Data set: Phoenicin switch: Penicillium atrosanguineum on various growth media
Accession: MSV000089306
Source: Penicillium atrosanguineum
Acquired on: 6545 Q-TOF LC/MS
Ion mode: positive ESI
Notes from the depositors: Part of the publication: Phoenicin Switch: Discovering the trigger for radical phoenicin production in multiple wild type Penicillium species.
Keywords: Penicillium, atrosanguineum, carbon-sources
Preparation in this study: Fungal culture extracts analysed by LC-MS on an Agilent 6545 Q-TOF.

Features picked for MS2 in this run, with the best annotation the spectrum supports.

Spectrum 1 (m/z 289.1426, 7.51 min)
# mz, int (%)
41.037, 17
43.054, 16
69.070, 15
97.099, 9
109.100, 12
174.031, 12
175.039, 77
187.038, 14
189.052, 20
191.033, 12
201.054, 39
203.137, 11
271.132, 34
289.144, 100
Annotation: The ion is C17H21O4+. Confidence 0.99.
Fragment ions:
m/z 289.144 precursor
m/z 271.132 C17H19O3+ loss of H2O
m/z 201.054 C12H9O3+ loss of C5H12O
m/z 191.033 C10H7O4+ loss of C7H14
m/z 175.039 C10H7O3+ loss of C7H14O
m/z 174.031 C10H6O3+•
m/z 109.100 C8H13+ loss of C9H8O4
m/z 69.070 C5H9+
m/z 43.054 C3H7+

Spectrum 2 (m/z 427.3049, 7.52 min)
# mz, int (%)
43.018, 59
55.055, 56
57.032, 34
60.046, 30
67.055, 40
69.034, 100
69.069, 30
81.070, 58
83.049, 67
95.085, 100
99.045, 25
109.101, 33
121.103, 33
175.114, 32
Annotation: The ion is C24H43O6+. Confidence 0.93.
Candidates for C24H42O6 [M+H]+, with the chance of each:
13% CCCCCC=CCC=CCCCCCCCC(=O)OCC(O)C1OCC(O)C1O
4% CCCCCC=CCC=CCCCCCCCC(=O)OC(CO)C1OCC(O)C1O
83% something else
Fragment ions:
m/z 109.101 C8H13+
m/z 95.085 C7H11+
m/z 83.049 C5H7O+
m/z 81.070 C6H9+
m/z 69.034 C4H5O+
m/z 55.055 C4H7+
m/z 43.018 C2H3O+

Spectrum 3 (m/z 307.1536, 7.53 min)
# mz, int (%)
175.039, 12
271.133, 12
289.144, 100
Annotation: C17H23O5+; most likely C17H22O5 as [M+H]+. No structure assigned. Confidence 0.96.
Fragment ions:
m/z 289.144 C17H21O4+ loss of H2O
m/z 271.133 C17H19O3+ loss of 2 H2O
m/z 175.039 C10H7O3+ loss of C7H16O2

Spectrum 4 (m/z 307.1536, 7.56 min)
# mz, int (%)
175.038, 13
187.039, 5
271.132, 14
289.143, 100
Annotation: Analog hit: Citrinin | CC1=c2c(C)c(O)c(C(=O)O)c(O)c2=COC1C | [M+H]+ | delta +56.0626 | +C4H8. Ion C17H23O5+, neutral C17H22O5. Treat the relationship as a lead only.
Fragment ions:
m/z 289.143 C17H21O4+ loss of H2O
m/z 271.132 C17H19O3+ loss of 2 H2O
m/z 175.038 C10H7O3+ loss of C7H16O2

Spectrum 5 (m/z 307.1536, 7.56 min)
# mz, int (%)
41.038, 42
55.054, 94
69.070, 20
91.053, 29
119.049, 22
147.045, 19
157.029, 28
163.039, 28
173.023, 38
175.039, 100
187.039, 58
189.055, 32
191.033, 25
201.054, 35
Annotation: C17H23O5+; most likely C17H22O5 as [M+H]+. No structure assigned. Confidence 0.93.
Candidates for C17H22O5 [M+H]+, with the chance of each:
15% CCCCCCCC1CC2=CC(=O)C(C(=O)O)=C(O)C2=CO1
85% something else
Fragment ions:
m/z 191.033 C10H7O4+ loss of C7H16O
m/z 189.055 C11H9O3+ loss of C6H14O2
m/z 175.039 C10H7O3+ loss of C7H16O2
m/z 163.039 C9H7O3+ loss of C8H16O2
m/z 119.049 C8H7O+ loss of C9H16O4
m/z 91.053 C7H7+
m/z 69.070 C5H9+
m/z 55.054 C4H7+
m/z 41.038 C3H5+

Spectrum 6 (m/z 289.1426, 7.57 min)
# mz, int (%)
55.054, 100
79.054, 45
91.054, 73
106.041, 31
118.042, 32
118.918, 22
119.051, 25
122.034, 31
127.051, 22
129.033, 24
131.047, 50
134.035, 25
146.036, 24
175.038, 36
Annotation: The ion is C17H21O4+. Confidence 0.95.
Fragment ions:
m/z 175.038 C10H7O3+ loss of C7H14O
m/z 146.036 C9H6O2+•
m/z 134.035 C8H6O2+•
m/z 129.033 C9H5O+ loss of C8H16O3
m/z 118.042 C8H6O+•
m/z 106.041 C7H6O+•
m/z 91.054 C7H7+ loss of C10H14O4
m/z 79.054 C6H7+
m/z 55.054 C4H7+

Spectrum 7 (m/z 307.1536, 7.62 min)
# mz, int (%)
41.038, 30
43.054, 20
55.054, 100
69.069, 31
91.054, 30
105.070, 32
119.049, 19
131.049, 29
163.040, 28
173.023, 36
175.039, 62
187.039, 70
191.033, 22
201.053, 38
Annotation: C17H23O5+; most likely C17H22O5 as [M+H]+. No structure assigned. Confidence 0.92.
Candidates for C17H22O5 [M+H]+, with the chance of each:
15% CCCCCCCC1CC2=CC(=O)C(C(=O)O)=C(O)C2=CO1
85% something else
Fragment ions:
m/z 191.033 C10H7O4+ loss of C7H16O
m/z 175.039 C10H7O3+ loss of C7H16O2
m/z 131.049 C9H7O+ loss of C8H16O4
m/z 119.049 C8H7O+ loss of C9H16O4
m/z 105.070 C8H9+
m/z 91.054 C7H7+
m/z 69.069 C5H9+
m/z 55.054 C4H7+
m/z 43.054 C3H7+
m/z 41.038 C3H5+

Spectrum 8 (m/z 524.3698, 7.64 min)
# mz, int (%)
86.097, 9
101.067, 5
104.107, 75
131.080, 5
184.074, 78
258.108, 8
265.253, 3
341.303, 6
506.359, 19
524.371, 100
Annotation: Level 3: LPC 18:0 | C26H54NO7P | [M+H]+. Branching and the place of the chain on the backbone are not determined.
Fragment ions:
m/z 524.371 precursor
m/z 506.359 C26H53NO6P+ loss of H2O
m/z 341.303 C21H41O3+ loss of C5H14NO4P
m/z 265.253 C18H33O+
m/z 184.074 C5H15NO4P+
m/z 104.107 C5H14NO+
m/z 86.097 C5H12N+

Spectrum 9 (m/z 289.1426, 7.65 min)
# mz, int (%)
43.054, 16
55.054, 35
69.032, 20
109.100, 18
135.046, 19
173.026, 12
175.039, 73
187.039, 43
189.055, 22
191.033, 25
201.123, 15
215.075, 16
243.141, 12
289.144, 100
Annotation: The ion is C17H21O4+. Confidence 0.97.
Fragment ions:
m/z 289.144 precursor
m/z 191.033 C10H7O4+ loss of C7H14
m/z 189.055 C11H9O3+ loss of C6H12O
m/z 187.039 C11H7O3+ loss of C6H14O
m/z 175.039 C10H7O3+ loss of C7H14O
m/z 109.100 C8H13+ loss of C9H8O4
m/z 55.054 C4H7+
m/z 43.054 C3H7+

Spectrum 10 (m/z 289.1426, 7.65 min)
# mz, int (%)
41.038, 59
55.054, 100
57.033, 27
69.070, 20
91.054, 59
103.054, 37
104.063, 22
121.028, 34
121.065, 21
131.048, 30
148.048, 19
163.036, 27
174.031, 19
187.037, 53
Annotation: The ion is C17H21O4+. Confidence 0.95.
Fragment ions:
m/z 174.031 C10H6O3+•
m/z 131.048 C9H7O+ loss of C8H14O3
m/z 121.065 C8H9O+ loss of C9H12O3
m/z 121.028 C7H5O2+ loss of C10H16O2
m/z 104.063 C8H8+•
m/z 103.054 C8H7+ loss of C9H14O4
m/z 91.054 C7H7+ loss of C10H14O4
m/z 69.070 C5H9+
m/z 57.033 C3H5O+
m/z 55.054 C4H7+
m/z 41.038 C3H5+

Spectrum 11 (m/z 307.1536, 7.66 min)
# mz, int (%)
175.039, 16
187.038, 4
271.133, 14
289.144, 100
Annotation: The ion is C17H23O5+. Confidence 1.00.
Fragment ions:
m/z 289.144 C17H21O4+ loss of H2O
m/z 271.133 C17H19O3+ loss of 2 H2O
m/z 175.039 C10H7O3+ loss of C7H16O2

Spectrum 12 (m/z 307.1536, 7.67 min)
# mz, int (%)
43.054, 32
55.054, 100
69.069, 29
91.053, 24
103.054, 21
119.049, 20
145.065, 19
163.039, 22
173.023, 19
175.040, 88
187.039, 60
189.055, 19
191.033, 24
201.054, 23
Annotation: C17H23O5+; most likely C17H22O5 as [M+H]+. No structure assigned. Confidence 0.93.
Candidates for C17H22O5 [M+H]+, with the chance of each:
15% CCCCCCCC1CC2=CC(=O)C(C(=O)O)=C(O)C2=CO1
85% something else
Fragment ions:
m/z 191.033 C10H7O4+ loss of C7H16O
m/z 189.055 C11H9O3+ loss of C6H14O2
m/z 175.040 C10H7O3+ loss of C7H16O2
m/z 163.039 C9H7O3+ loss of C8H16O2
m/z 145.065 C10H9O+ loss of C7H14O4
m/z 119.049 C8H7O+ loss of C9H16O4
m/z 103.054 C8H7+
m/z 91.053 C7H7+
m/z 69.069 C5H9+
m/z 55.054 C4H7+
m/z 43.054 C3H7+

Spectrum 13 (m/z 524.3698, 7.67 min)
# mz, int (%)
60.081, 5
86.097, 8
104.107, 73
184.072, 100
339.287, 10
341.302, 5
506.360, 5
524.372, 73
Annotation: Level 3: LPC 18:0 | C26H54NO7P | [M+H]+.
Fragment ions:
m/z 524.372 precursor
m/z 506.360 C26H53NO6P+ loss of H2O
m/z 184.072 C9H12O4+•
m/z 104.107 C5H14NO+
m/z 86.097 C5H12N+
m/z 60.081 C3H10N+

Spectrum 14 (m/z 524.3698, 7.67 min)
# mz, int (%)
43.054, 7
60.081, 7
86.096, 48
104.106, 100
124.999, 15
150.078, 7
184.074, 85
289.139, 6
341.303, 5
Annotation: LPC 18:0, C26H54NO7P, [M+H]+; lysophosphatidylcholine by its class-specific fragments. The spectrum gives chain length, not branching or attachment site.
Fragment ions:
m/z 289.139 C10H26O7P+
m/z 184.074 C5H15NO4P+
m/z 104.106 C5H14NO+
m/z 86.096 C5H12N+
m/z 60.081 C3H10N+
m/z 43.054 C3H7+

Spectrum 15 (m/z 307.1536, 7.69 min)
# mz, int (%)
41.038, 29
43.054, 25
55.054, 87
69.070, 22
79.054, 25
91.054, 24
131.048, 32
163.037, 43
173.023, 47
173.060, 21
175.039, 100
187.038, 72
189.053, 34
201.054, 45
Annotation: C17H23O5+; most likely C17H22O5 as [M+H]+. No structure assigned. Confidence 0.92.
Candidates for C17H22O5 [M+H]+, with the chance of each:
15% CCCCCCCC1CC2=CC(=O)C(C(=O)O)=C(O)C2=CO1
85% something else
Fragment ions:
m/z 175.039 C10H7O3+ loss of C7H16O2
m/z 173.060 C11H9O2+ loss of C6H14O3
m/z 91.054 C7H7+
m/z 79.054 C6H7+
m/z 69.070 C5H9+
m/z 55.054 C4H7+
m/z 43.054 C3H7+
m/z 41.038 C3H5+

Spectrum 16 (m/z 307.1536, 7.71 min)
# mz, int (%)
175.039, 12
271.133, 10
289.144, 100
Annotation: The ion is C17H23O5+. Confidence 1.00.
Fragment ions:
m/z 289.144 C17H21O4+ loss of H2O
m/z 271.133 C17H19O3+ loss of 2 H2O
m/z 175.039 C10H7O3+ loss of C7H16O2

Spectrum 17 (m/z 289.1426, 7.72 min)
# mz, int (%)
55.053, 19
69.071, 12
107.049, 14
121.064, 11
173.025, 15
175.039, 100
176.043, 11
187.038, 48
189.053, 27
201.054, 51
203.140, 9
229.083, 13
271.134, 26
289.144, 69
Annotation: The ion is C17H21O4+. Confidence 0.99.
Fragment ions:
m/z 289.144 precursor
m/z 271.134 C17H19O3+ loss of H2O
m/z 201.054 C12H9O3+ loss of C5H12O
m/z 187.038 C11H7O3+ loss of C6H14O
m/z 175.039 C10H7O3+ loss of C7H14O
m/z 121.064 C8H9O+ loss of C9H12O3
m/z 107.049 C7H7O+ loss of C10H14O3

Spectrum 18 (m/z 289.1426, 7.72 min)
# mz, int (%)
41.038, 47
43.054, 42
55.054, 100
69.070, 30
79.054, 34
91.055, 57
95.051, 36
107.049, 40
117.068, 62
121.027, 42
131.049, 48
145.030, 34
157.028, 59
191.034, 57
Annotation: The ion is C17H21O4+. Confidence 0.96.
Fragment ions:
m/z 191.034 C10H7O4+ loss of C7H14
m/z 131.049 C9H7O+ loss of C8H14O3
m/z 107.049 C7H7O+ loss of C10H14O3
m/z 91.055 C7H7+ loss of C10H14O4
m/z 79.054 C6H7+
m/z 69.070 C5H9+
m/z 55.054 C4H7+
m/z 43.054 C3H7+
m/z 41.038 C3H5+

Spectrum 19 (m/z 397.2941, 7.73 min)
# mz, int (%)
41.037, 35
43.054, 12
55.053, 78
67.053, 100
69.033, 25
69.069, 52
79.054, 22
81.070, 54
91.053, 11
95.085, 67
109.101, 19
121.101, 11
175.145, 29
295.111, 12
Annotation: The ion is C23H41O5+. Confidence 1.00.
Fragment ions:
m/z 121.101 C9H13+
m/z 109.101 C8H13+
m/z 95.085 C7H11+
m/z 91.053 C7H7+
m/z 81.070 C6H9+
m/z 79.054 C6H7+
m/z 69.069 C5H9+
m/z 69.033 C4H5O+
m/z 67.053 C5H7+
m/z 43.054 C3H7+

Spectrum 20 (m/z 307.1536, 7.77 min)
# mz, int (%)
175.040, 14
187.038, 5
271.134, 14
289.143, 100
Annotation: The ion is C17H23O5+. Confidence 1.00.
Fragment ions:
m/z 289.143 C17H21O4+ loss of H2O
m/z 271.134 C17H19O3+ loss of 2 H2O
m/z 175.040 C10H7O3+ loss of C7H16O2

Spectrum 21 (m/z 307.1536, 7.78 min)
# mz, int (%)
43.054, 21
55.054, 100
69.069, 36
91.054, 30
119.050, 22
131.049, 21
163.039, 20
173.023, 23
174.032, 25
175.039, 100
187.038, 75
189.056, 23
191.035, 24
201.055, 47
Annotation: C17H23O5+; most likely C17H22O5 as [M+H]+. No structure assigned. Confidence 0.93.
Candidates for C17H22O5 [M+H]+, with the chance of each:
15% CCCCCCCC1CC2=CC(=O)C(C(=O)O)=C(O)C2=CO1
85% something else
Fragment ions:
m/z 175.039 C10H7O3+ loss of C7H16O2
m/z 174.032 C10H6O3+•
m/z 163.039 C9H7O3+ loss of C8H16O2
m/z 131.049 C9H7O+ loss of C8H16O4
m/z 119.050 C8H7O+ loss of C9H16O4
m/z 91.054 C7H7+
m/z 69.069 C5H9+
m/z 55.054 C4H7+
m/z 43.054 C3H7+

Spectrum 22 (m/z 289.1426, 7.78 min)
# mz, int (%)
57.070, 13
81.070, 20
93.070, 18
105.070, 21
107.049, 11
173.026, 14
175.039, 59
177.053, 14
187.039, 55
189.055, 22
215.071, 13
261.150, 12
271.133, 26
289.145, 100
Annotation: The ion is C17H21O4+. Confidence 0.97.
Fragment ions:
m/z 289.145 precursor
m/z 271.133 C17H19O3+ loss of H2O
m/z 215.071 C13H11O3+ loss of C4H10O
m/z 189.055 C11H9O3+ loss of C6H12O
m/z 187.039 C11H7O3+ loss of C6H14O
m/z 175.039 C10H7O3+ loss of C7H14O
m/z 107.049 C7H7O+ loss of C10H14O3
m/z 105.070 C8H9+ loss of C9H12O4
m/z 93.070 C7H9+ loss of C10H12O4
m/z 81.070 C6H9+
m/z 57.070 C4H9+

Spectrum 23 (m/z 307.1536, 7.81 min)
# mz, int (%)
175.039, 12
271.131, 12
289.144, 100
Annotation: The ion is C17H23O5+. Confidence 1.00.
Fragment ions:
m/z 289.144 C17H21O4+ loss of H2O
m/z 175.039 C10H7O3+ loss of C7H16O2

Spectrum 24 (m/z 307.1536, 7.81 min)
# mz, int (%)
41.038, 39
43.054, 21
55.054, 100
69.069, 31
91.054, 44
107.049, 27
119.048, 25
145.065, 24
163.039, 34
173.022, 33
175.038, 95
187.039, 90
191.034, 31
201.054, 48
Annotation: C17H23O5+; most likely C17H22O5 as [M+H]+. No structure assigned. Confidence 0.93.
Candidates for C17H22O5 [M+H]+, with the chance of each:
15% CCCCCCCC1CC2=CC(=O)C(C(=O)O)=C(O)C2=CO1
85% something else
Fragment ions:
m/z 191.034 C10H7O4+ loss of C7H16O
m/z 175.038 C10H7O3+ loss of C7H16O2
m/z 163.039 C9H7O3+ loss of C8H16O2
m/z 145.065 C10H9O+ loss of C7H14O4
m/z 107.049 C7H7O+
m/z 91.054 C7H7+
m/z 69.069 C5H9+
m/z 55.054 C4H7+
m/z 43.054 C3H7+
m/z 41.038 C3H5+

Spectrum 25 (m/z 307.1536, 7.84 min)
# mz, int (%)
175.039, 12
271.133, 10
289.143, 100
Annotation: The ion is C17H23O5+. Confidence 1.00.
Fragment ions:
m/z 289.143 C17H21O4+ loss of H2O
m/z 271.133 C17H19O3+ loss of 2 H2O
m/z 175.039 C10H7O3+ loss of C7H16O2

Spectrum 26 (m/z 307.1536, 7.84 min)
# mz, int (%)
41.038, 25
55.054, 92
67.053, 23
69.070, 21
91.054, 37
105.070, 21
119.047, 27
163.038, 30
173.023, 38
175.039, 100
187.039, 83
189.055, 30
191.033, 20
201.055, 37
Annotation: C17H23O5+; most likely C17H22O5 as [M+H]+. No structure assigned. Confidence 0.93.
Candidates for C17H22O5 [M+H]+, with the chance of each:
15% CCCCCCCC1CC2=CC(=O)C(C(=O)O)=C(O)C2=CO1
85% something else
Fragment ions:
m/z 191.033 C10H7O4+ loss of C7H16O
m/z 189.055 C11H9O3+ loss of C6H14O2
m/z 175.039 C10H7O3+ loss of C7H16O2
m/z 163.038 C9H7O3+ loss of C8H16O2
m/z 105.070 C8H9+
m/z 91.054 C7H7+
m/z 69.070 C5H9+
m/z 67.053 C5H7+
m/z 55.054 C4H7+
m/z 41.038 C3H5+

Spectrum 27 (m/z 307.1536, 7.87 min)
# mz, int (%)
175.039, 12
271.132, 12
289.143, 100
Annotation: The ion is C17H23O5+. Confidence 1.00.
Fragment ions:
m/z 289.143 C17H21O4+ loss of H2O
m/z 271.132 C17H19O3+ loss of 2 H2O
m/z 175.039 C10H7O3+ loss of C7H16O2

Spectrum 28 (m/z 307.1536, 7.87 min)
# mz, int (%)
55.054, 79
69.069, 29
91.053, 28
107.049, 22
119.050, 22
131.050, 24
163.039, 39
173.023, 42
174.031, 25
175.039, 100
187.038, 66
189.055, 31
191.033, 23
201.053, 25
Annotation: C17H23O5+; most likely C17H22O5 as [M+H]+. No structure assigned. Confidence 0.93.
Candidates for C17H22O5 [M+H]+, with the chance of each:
15% CCCCCCCC1CC2=CC(=O)C(C(=O)O)=C(O)C2=CO1
85% something else
Fragment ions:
m/z 191.033 C10H7O4+ loss of C7H16O
m/z 189.055 C11H9O3+ loss of C6H14O2
m/z 175.039 C10H7O3+ loss of C7H16O2
m/z 174.031 C10H6O3+•
m/z 163.039 C9H7O3+ loss of C8H16O2
m/z 131.050 C9H7O+ loss of C8H16O4
m/z 119.050 C8H7O+ loss of C9H16O4
m/z 107.049 C7H7O+
m/z 91.053 C7H7+
m/z 69.069 C5H9+
m/z 55.054 C4H7+

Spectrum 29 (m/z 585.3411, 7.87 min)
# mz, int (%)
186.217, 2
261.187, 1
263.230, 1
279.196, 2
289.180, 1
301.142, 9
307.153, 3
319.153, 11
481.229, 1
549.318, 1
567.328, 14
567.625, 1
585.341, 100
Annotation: Precursor ion composition C34H49O8+; no structure assigned.
Fragment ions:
m/z 585.341 precursor
m/z 567.328 C34H47O7+ loss of H2O
m/z 549.318 C34H45O6+ loss of 2 H2O
m/z 319.153 C18H23O5+
m/z 307.153 C17H23O5+
m/z 301.142 C18H21O4+
m/z 289.180 C18H25O3+
m/z 279.196 C17H27O3+

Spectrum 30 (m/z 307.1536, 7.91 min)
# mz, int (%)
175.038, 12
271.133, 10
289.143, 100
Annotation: The ion is C17H23O5+. Confidence 1.00.
Fragment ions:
m/z 289.143 C17H21O4+ loss of H2O
m/z 271.133 C17H19O3+ loss of 2 H2O
m/z 175.038 C10H7O3+ loss of C7H16O2

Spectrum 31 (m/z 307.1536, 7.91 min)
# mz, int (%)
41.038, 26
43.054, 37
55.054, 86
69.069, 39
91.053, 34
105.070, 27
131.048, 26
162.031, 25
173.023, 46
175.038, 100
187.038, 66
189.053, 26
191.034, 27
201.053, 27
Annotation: The ion is C17H23O5+. Confidence 0.99.
Fragment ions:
m/z 191.034 C10H7O4+ loss of C7H16O
m/z 175.038 C10H7O3+ loss of C7H16O2
m/z 162.031 C9H6O3+•
m/z 131.048 C9H7O+ loss of C8H16O4
m/z 105.070 C8H9+
m/z 91.053 C7H7+
m/z 69.069 C5H9+
m/z 55.054 C4H7+
m/z 43.054 C3H7+
m/z 41.038 C3H5+

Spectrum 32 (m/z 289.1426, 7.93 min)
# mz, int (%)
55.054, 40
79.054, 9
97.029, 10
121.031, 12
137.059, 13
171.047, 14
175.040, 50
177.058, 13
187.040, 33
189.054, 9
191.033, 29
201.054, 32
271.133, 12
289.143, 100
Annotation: The ion is C17H21O4+. Confidence 0.97.
Fragment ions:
m/z 289.143 precursor
m/z 271.133 C17H19O3+ loss of H2O
m/z 201.054 C12H9O3+ loss of C5H12O
m/z 191.033 C10H7O4+ loss of C7H14
m/z 189.054 C11H9O3+ loss of C6H12O
m/z 175.040 C10H7O3+ loss of C7H14O
m/z 137.059 C8H9O2+ loss of C9H12O2
m/z 97.029 C5H5O2+ loss of C12H16O2
m/z 79.054 C6H7+
m/z 55.054 C4H7+

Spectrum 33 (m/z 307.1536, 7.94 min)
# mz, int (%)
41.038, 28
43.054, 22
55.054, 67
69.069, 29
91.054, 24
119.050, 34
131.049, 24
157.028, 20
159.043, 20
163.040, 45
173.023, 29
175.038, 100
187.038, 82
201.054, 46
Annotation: C17H23O5+; most likely C17H22O5 as [M+H]+. No structure assigned. Confidence 0.92.
Candidates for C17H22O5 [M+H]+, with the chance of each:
15% CCCCCCCC1CC2=CC(=O)C(C(=O)O)=C(O)C2=CO1
85% something else
Fragment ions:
m/z 175.038 C10H7O3+ loss of C7H16O2
m/z 159.043 C10H7O2+ loss of C7H16O3
m/z 131.049 C9H7O+ loss of C8H16O4
m/z 119.050 C8H7O+ loss of C9H16O4
m/z 91.054 C7H7+
m/z 69.069 C5H9+
m/z 55.054 C4H7+
m/z 43.054 C3H7+
m/z 41.038 C3H5+
